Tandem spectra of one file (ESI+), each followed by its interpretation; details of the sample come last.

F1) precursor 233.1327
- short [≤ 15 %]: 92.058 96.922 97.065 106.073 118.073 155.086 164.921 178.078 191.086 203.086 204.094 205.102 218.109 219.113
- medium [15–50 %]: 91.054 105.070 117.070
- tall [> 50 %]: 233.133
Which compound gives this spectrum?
Ion formula C18H17+; adduct and structure open. Estimated probability 1.00. RT = 3.8 min.
Fragment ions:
m/z 91.054 C7H7+ (loss of C11H10)
m/z 105.070 C8H9+ (loss of C10H8)
m/z 117.070 C9H9+ (loss of C9H8)
m/z 155.086 C12H11+ (loss of C6H6)
m/z 191.086 C15H11+ (loss of C3H6)
m/z 203.086 C16H11+ (loss of C2H6)
m/z 205.102 C16H13+ (loss of C2H4)
m/z 218.109 C17H14+•
m/z 233.133 C18H17+ (precursor)

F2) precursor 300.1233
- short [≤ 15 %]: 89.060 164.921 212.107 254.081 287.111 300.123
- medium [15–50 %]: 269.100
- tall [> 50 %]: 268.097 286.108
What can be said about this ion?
Likely formula C17H17NO4 ([M+H]+, ion C17H18NO4+). Likely class: Coumarins and derivatives. Estimated probability 0.97. RT = 4.3 min.
Fragment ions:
m/z 268.097 C16H14NO3+ (loss of CH4O)
m/z 286.108 C16H16NO4+ (loss of CH2)
m/z 300.123 C17H18NO4+ (precursor)
Structure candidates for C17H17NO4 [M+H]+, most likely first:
COC(=O)c1cc2cc3c4c(c2oc1=O)CCCN4CCC3 (in silico) (0.20)
none of these (0.80)

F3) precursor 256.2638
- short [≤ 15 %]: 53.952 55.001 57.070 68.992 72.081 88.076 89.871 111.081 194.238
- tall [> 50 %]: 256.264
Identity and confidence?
Likely formula C16H33NO ([M+H]+, ion C16H34NO+). Estimated probability 0.93. RT = 4.4 min.
Fragment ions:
m/z 57.070 C4H9+ (loss of C12H25NO)
m/z 72.081 C4H10N+ (loss of C12H24O)
m/z 88.076 C4H10NO+ (loss of C12H24)
m/z 111.081 C7H11O+ (loss of C9H23N)
m/z 256.264 C16H34NO+ (precursor)

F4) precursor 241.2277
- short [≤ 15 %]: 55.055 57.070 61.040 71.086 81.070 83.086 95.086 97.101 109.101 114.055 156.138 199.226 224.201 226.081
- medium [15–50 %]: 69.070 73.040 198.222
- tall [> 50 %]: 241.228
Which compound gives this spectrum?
Likely formula C14H28N2O ([M+H]+, ion C14H29N2O+). Estimated probability 0.89. RT = 4.5 min.
Fragment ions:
m/z 55.055 C4H7+ (loss of C10H22N2O)
m/z 57.070 C4H9+ (loss of C10H20N2O)
m/z 69.070 C5H9+ (loss of C9H20N2O)
m/z 71.086 C5H11+ (loss of C9H18N2O)
m/z 73.040 C2H5N2O+ (loss of C12H24)
m/z 81.070 C6H9+ (loss of C8H20N2O)
m/z 83.086 C6H11+ (loss of C8H18N2O)
m/z 95.086 C7H11+ (loss of C7H18N2O)
m/z 97.101 C7H13+ (loss of C7H16N2O)
m/z 109.101 C8H13+ (loss of C6H16N2O)
m/z 156.138 C9H18NO+ (loss of C5H11N)
m/z 198.222 C13H28N+ (loss of HNCO)
m/z 224.201 C14H26NO+ (loss of NH3)
m/z 241.228 C14H29N2O+ (precursor)
Structure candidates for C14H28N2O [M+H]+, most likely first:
5,5-dipentyl-1,3-diazinan-2-one, CCCCCC1(CCCCC)CNC(=O)NC1 (0.08)
4-undecylimidazolidin-2-one, CCCCCCCCCCCC1CNC(=O)N1 (0.08)
none of these (0.84)

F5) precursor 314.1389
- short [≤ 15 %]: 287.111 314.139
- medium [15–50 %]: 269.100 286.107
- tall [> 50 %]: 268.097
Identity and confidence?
Best structure, with high confidence: Coumarin 314, CCOC(=O)c1cc2cc3c4c(c2oc1=O)CCCN4CCC3 (C18H19NO4, [M+H]+). Likely class: Coumarins and derivatives. Estimated probability 0.94. RT = 4.6 min.
Fragment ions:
m/z 268.097 C16H14NO3+ (loss of C2H6O)
m/z 286.107 C16H16NO4+ (loss of C2H4)
m/z 314.139 C18H20NO4+ (precursor)
Structure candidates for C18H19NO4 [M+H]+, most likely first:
Coumarin 314, CCOC(=O)c1cc2cc3c4c(c2oc1=O)CCCN4CCC3 (0.94)
none of these (0.06)

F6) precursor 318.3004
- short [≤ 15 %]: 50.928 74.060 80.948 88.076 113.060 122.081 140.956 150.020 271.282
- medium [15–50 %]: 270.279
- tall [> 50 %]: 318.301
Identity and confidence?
Ion formula C18H40NO3+; adduct and structure open. Likely class: Organonitrogen compounds. Estimated probability 0.96. RT = 4.7 min.
Fragment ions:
m/z 74.060 C3H8NO+
m/z 88.076 C4H10NO+
m/z 113.060 C6H9O2+
m/z 122.081 C4H12NO3+ (loss of C14H28)
m/z 270.279 C17H36NO+ (loss of CH4O2)
m/z 318.301 C18H40NO3+ (precursor)
Structure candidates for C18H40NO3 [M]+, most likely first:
CCCCCCCCCCCCCC[N+](O)(CCO)CCO (in silico) (0.15)
CCCCCCCCCCCCCC[N+](CO)(CO)CCO (in silico) (0.05)
none of these (0.80)

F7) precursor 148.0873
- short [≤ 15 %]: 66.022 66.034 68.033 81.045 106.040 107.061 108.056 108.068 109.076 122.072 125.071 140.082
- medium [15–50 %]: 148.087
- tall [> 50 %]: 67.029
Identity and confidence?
Ion formula C8H10N3+; adduct and structure open. Estimated probability 1.00. RT = 7.5 min.
Fragment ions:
m/z 66.034 C4H4N+ (loss of C4H6N2)
m/z 67.029 C3H3N2+ (loss of C5H7N)
m/z 107.061 C6H7N2+ (loss of C2H3N)
m/z 122.072 C6H8N3+ (loss of C2H2)
m/z 148.087 C8H10N3+ (precursor)
Structure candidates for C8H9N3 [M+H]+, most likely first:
5,7-dimethylimidazo[1,2-a]pyrimidine, Cc1cc(C)n2ccnc2n1 (0.10)
none of these (0.90)
